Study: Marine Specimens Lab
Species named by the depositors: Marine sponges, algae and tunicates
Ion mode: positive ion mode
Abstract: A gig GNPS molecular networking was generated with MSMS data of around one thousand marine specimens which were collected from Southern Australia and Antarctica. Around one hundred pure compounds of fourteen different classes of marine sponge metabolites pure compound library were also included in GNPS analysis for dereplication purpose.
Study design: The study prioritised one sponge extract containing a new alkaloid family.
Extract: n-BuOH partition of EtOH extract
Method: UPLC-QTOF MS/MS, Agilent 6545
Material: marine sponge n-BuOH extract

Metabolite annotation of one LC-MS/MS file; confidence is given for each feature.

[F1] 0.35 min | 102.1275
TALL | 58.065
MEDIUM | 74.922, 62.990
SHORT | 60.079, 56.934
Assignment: Likely formula C6H15N ([M+H]+, ion C6H16N+). Likely class: Organonitrogen compounds. (p = 0.94).
Annotated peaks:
m/z 58.065 C3H8N+ (loss of C3H8)
Structure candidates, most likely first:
Triethylamine, CCN(CC)CC as [M+H]+, p=0.38
trimethyl(propyl)azanium, CCC[N+](C)(C)C as [M]+, p=0.04
none of these, p=0.58

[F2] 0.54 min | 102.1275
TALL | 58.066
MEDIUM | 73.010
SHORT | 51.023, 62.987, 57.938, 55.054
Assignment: Likely formula C6H15N ([M+H]+, ion C6H16N+). (p = 0.99).
Annotated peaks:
m/z 58.066 C3H8N+ (loss of C3H8)
m/z 55.054 C4H7+ (loss of C2H9N)
Structure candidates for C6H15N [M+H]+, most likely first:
Triethylamine, CCN(CC)CC, p=0.25
1,3-Dimethylbutylamine, CC(C)CC(C)N, p=0.11
Dipropylamine, CCCNCCC, p=0.04
none of these, p=0.60

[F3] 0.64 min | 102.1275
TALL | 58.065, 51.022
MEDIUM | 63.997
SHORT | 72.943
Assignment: Likely formula C6H15N ([M+H]+, ion C6H16N+). Likely class: Organonitrogen compounds. (p = 0.95).
Annotated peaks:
m/z 58.065 C3H8N+ (loss of C3H8)
Structure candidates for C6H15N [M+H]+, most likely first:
Triethylamine, CCN(CC)CC, p=0.30
Dipropylamine, CCCNCCC, p=0.12
1,3-Dimethylbutylamine, CC(C)CC(C)N, p=0.12
N,N-dimethylbutylamine, CCCCN(C)C, p=0.09
none of these, p=0.37

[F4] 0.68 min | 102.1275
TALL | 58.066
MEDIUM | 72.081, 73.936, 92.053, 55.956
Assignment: Likely formula C6H15N ([M+H]+, ion C6H16N+). Likely class: Organonitrogen compounds. (p = 0.97).
Annotated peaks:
m/z 72.081 C4H10N+ (loss of C2H6)
m/z 58.066 C3H8N+ (loss of C3H8)
Structure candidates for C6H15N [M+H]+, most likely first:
Triethylamine, CCN(CC)CC, p=0.30
hexylamine, CCCCCCN, p=0.09
N,N-dimethylbutylamine, CCCCN(C)C, p=0.06
none of these, p=0.55

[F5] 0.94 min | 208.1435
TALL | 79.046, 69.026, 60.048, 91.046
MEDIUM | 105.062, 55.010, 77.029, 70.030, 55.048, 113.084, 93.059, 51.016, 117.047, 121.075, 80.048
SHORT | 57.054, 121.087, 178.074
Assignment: Unassigned.

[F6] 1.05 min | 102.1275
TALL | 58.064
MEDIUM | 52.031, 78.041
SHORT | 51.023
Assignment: Likely formula C6H15N ([M+H]+, ion C6H16N+). (p = 0.96).
Annotated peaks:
m/z 58.064 C3H8N+ (loss of C3H8)
Structure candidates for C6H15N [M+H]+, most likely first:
Triethylamine, CCN(CC)CC, p=0.30
1,3-Dimethylbutylamine, CC(C)CC(C)N, p=0.10
Dipropylamine, CCCNCCC, p=0.10
N,N-dimethylbutylamine, CCCCN(C)C, p=0.08
none of these, p=0.42

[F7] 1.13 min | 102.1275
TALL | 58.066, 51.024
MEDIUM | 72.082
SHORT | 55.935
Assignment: Likely formula C6H15N ([M+H]+, ion C6H16N+). Likely class: Organonitrogen compounds. (p = 0.97).
Annotated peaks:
m/z 72.082 C4H10N+ (loss of C2H6)
m/z 58.066 C3H8N+ (loss of C3H8)
Structure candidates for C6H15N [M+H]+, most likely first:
Triethylamine, CCN(CC)CC, p=0.30
Dipropylamine, CCCNCCC, p=0.09
hexylamine, CCCCCCN, p=0.08
N,N-dimethylbutylamine, CCCCN(C)C, p=0.07
none of these, p=0.46

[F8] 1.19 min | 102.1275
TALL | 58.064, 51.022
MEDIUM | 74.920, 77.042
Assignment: Likely formula C6H15N ([M+H]+, ion C6H16N+). Likely class: Organonitrogen compounds. (p = 0.92).
Annotated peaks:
m/z 58.064 C3H8N+ (loss of C3H8)
Structure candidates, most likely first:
Triethylamine, CCN(CC)CC as [M+H]+, p=0.40
trimethyl(propyl)azanium, CCC[N+](C)(C)C as [M]+, p=0.22
N,N-dimethylbutylamine, CCCCN(C)C as [M+H]+, p=0.05
diethyl(dimethyl)azanium, CC[N+](C)(C)CC as [M]+, p=0.04
none of these, p=0.29

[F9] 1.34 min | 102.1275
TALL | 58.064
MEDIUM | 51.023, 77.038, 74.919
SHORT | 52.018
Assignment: Likely formula C6H15N ([M+H]+, ion C6H16N+). (p = 0.92).
Annotated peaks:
m/z 58.064 C3H8N+ (loss of C3H8)
Structure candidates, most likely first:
Triethylamine, CCN(CC)CC as [M+H]+, p=0.40
trimethyl(propyl)azanium, CCC[N+](C)(C)C as [M]+, p=0.22
N,N-dimethylbutylamine, CCCCN(C)C as [M+H]+, p=0.05
diethyl(dimethyl)azanium, CC[N+](C)(C)CC as [M]+, p=0.04
none of these, p=0.29

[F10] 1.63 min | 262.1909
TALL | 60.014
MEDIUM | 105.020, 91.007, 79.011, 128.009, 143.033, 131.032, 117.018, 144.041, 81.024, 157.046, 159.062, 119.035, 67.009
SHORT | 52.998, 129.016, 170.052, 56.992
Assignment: Unknown.

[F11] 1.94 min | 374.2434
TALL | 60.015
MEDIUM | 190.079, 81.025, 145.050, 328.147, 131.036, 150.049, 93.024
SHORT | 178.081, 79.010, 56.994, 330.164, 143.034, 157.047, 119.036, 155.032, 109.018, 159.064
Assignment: Not annotated.

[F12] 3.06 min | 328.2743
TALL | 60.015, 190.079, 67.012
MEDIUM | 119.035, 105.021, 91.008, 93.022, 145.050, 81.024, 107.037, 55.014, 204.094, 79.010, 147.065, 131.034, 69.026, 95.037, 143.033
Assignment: Unassigned.

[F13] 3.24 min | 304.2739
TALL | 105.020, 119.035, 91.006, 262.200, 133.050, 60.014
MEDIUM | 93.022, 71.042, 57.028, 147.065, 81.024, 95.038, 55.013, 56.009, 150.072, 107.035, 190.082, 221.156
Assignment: Unknown.

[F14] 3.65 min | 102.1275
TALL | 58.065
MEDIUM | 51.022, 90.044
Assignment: Likely formula C6H15N ([M+H]+, ion C6H16N+). Likely class: Organonitrogen compounds. (p = 0.97).
Annotated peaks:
m/z 58.065 C3H8N+ (loss of C3H8)
Structure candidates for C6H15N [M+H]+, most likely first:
Triethylamine, CCN(CC)CC, p=0.30
1,3-Dimethylbutylamine, CC(C)CC(C)N, p=0.11
Dipropylamine, CCCNCCC, p=0.09
N,N-dimethylbutylamine, CCCCN(C)C, p=0.07
none of these, p=0.43

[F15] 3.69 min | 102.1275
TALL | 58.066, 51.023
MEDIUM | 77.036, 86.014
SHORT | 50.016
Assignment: Likely formula C6H15N ([M+H]+, ion C6H16N+). Likely class: Organonitrogen compounds. (p = 0.93).
Annotated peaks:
m/z 58.066 C3H8N+ (loss of C3H8)
Structure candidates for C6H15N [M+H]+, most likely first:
Triethylamine, CCN(CC)CC, p=0.25
1,3-Dimethylbutylamine, CC(C)CC(C)N, p=0.11
N,N-dimethylbutylamine, CCCCN(C)C, p=0.08
none of these, p=0.56

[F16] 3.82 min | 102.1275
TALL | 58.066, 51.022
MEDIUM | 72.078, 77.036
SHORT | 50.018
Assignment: Likely formula C6H15N ([M+H]+, ion C6H16N+). Likely class: Organonitrogen compounds. (p = 0.97).
Annotated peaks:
m/z 58.066 C3H8N+ (loss of C3H8)
Structure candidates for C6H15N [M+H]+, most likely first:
Triethylamine, CCN(CC)CC, p=0.30
hexylamine, CCCCCCN, p=0.08
Dipropylamine, CCCNCCC, p=0.08
N,N-dimethylbutylamine, CCCCN(C)C, p=0.07
none of these, p=0.47

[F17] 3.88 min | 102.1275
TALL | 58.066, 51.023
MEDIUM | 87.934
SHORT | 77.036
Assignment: Likely formula C6H15N ([M+H]+, ion C6H16N+). Likely class: Organonitrogen compounds. (p = 0.94).
Annotated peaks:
m/z 58.066 C3H8N+ (loss of C3H8)
Structure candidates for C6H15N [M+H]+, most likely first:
Triethylamine, CCN(CC)CC, p=0.25
1,3-Dimethylbutylamine, CC(C)CC(C)N, p=0.11
N,N-dimethylbutylamine, CCCCN(C)C, p=0.08
hexylamine, CCCCCCN, p=0.07
none of these, p=0.49

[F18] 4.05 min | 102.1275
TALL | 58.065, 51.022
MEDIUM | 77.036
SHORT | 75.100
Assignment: Likely formula C6H15N ([M+H]+, ion C6H16N+). Likely class: Organonitrogen compounds. (p = 0.97).
Annotated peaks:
m/z 58.065 C3H8N+ (loss of C3H8)
Structure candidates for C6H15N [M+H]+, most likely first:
Triethylamine, CCN(CC)CC, p=0.25
1,3-Dimethylbutylamine, CC(C)CC(C)N, p=0.10
Dipropylamine, CCCNCCC, p=0.10
N,N-dimethylbutylamine, CCCCN(C)C, p=0.08
none of these, p=0.47

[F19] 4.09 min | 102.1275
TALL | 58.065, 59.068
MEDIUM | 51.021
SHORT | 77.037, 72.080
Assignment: Likely formula C6H15N ([M+H]+, ion C6H16N+). Likely class: Organonitrogen compounds. (p = 0.97).
Annotated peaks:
m/z 72.080 C4H10N+ (loss of C2H6)
m/z 58.065 C3H8N+ (loss of C3H8)
Structure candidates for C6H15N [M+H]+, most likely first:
Triethylamine, CCN(CC)CC, p=0.30
Dipropylamine, CCCNCCC, p=0.08
hexylamine, CCCCCCN, p=0.07
N,N-dimethylbutylamine, CCCCN(C)C, p=0.06
none of these, p=0.49

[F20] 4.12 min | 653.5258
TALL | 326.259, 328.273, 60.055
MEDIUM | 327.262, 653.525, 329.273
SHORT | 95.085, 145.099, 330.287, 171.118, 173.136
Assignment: No confident match or formula.

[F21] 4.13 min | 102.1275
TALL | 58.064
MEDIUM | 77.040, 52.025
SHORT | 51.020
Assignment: Likely formula C6H15N ([M+H]+, ion C6H16N+). Likely class: Organonitrogen compounds. (p = 0.97).
Annotated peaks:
m/z 58.064 C3H8N+ (loss of C3H8)
Structure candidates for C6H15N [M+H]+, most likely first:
Triethylamine, CCN(CC)CC, p=0.30
Dipropylamine, CCCNCCC, p=0.11
1,3-Dimethylbutylamine, CC(C)CC(C)N, p=0.10
N,N-dimethylbutylamine, CCCCN(C)C, p=0.08
hexylamine, CCCCCCN, p=0.06
none of these, p=0.35

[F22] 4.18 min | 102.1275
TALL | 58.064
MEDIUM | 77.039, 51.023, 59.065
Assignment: Likely formula C6H15N ([M+H]+, ion C6H16N+). Likely class: Organonitrogen compounds. (p = 0.97).
Annotated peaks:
m/z 58.064 C3H8N+ (loss of C3H8)
Structure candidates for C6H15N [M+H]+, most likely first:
Triethylamine, CCN(CC)CC, p=0.30
1,3-Dimethylbutylamine, CC(C)CC(C)N, p=0.11
Dipropylamine, CCCNCCC, p=0.11
N,N-dimethylbutylamine, CCCCN(C)C, p=0.08
none of these, p=0.40

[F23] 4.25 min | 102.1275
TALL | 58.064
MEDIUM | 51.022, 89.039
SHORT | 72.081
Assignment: Likely formula C6H15N ([M+H]+, ion C6H16N+). (p = 0.98).
Annotated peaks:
m/z 72.081 C4H10N+ (loss of C2H6)
m/z 58.064 C3H8N+ (loss of C3H8)
Structure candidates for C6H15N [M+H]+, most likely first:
Triethylamine, CCN(CC)CC, p=0.30
Dipropylamine, CCCNCCC, p=0.09
N,N-dimethylbutylamine, CCCCN(C)C, p=0.07
hexylamine, CCCCCCN, p=0.06
none of these, p=0.48

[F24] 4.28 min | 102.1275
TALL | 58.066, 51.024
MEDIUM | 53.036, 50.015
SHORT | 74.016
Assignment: Likely formula C6H15N ([M+H]+, ion C6H16N+). Likely class: Organonitrogen compounds. (p = 0.95).
Annotated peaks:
m/z 58.066 C3H8N+ (loss of C3H8)
Structure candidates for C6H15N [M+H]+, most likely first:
Triethylamine, CCN(CC)CC, p=0.25
1,3-Dimethylbutylamine, CC(C)CC(C)N, p=0.11
N,N-dimethylbutylamine, CCCCN(C)C, p=0.09
none of these, p=0.55

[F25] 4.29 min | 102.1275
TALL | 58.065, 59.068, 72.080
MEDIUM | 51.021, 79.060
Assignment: Likely formula C6H15N ([M+H]+, ion C6H16N+). (p = 0.97).
Annotated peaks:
m/z 72.080 C4H10N+ (loss of C2H6)
m/z 58.065 C3H8N+ (loss of C3H8)
Structure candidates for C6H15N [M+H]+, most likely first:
Triethylamine, CCN(CC)CC, p=0.30
hexylamine, CCCCCCN, p=0.10
N,N-dimethylbutylamine, CCCCN(C)C, p=0.08
none of these, p=0.52

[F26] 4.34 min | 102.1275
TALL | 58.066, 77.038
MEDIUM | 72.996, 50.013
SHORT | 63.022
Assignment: Likely formula C6H15N ([M+H]+, ion C6H16N+). Likely class: Organonitrogen compounds. (p = 0.96).
Annotated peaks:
m/z 58.066 C3H8N+ (loss of C3H8)
Structure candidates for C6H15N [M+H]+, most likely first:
Triethylamine, CCN(CC)CC, p=0.30
1,3-Dimethylbutylamine, CC(C)CC(C)N, p=0.13
Dipropylamine, CCCNCCC, p=0.12
N,N-dimethylbutylamine, CCCCN(C)C, p=0.08
hexylamine, CCCCCCN, p=0.07
none of these, p=0.30

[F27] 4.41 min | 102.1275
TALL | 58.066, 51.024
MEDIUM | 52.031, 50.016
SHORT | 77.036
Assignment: Likely formula C6H15N ([M+H]+, ion C6H16N+). Likely class: Organonitrogen compounds. (p = 0.97).
Annotated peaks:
m/z 58.066 C3H8N+ (loss of C3H8)
Structure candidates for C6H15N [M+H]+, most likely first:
Triethylamine, CCN(CC)CC, p=0.25
1,3-Dimethylbutylamine, CC(C)CC(C)N, p=0.11
Dipropylamine, CCCNCCC, p=0.10
N,N-dimethylbutylamine, CCCCN(C)C, p=0.08
none of these, p=0.46

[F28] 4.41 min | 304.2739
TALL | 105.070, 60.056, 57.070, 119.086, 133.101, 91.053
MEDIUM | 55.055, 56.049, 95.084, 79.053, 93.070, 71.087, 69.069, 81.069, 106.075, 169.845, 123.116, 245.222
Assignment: Likely formula C19H33N3 ([M+H]+, ion C19H34N3+). (p = 0.85).
Annotated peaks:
m/z 133.101 C10H13+
m/z 123.116 C9H15+
m/z 119.086 C9H11+
m/z 105.070 C8H9+
m/z 95.084 C7H11+
m/z 93.070 C7H9+
m/z 91.053 C7H7+
m/z 81.069 C6H9+
m/z 79.053 C6H7+
m/z 69.069 C5H9+
m/z 57.070 C4H9+
m/z 56.049 C3H6N+
m/z 55.055 C4H7+

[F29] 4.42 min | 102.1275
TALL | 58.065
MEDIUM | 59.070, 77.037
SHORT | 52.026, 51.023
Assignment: Likely formula C6H15N ([M+H]+, ion C6H16N+). Likely class: Organonitrogen compounds. (p = 0.97).
Annotated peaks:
m/z 58.065 C3H8N+ (loss of C3H8)
Structure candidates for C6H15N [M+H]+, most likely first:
Triethylamine, CCN(CC)CC, p=0.25
Dipropylamine, CCCNCCC, p=0.12
N,N-dimethylbutylamine, CCCCN(C)C, p=0.10
none of these, p=0.53
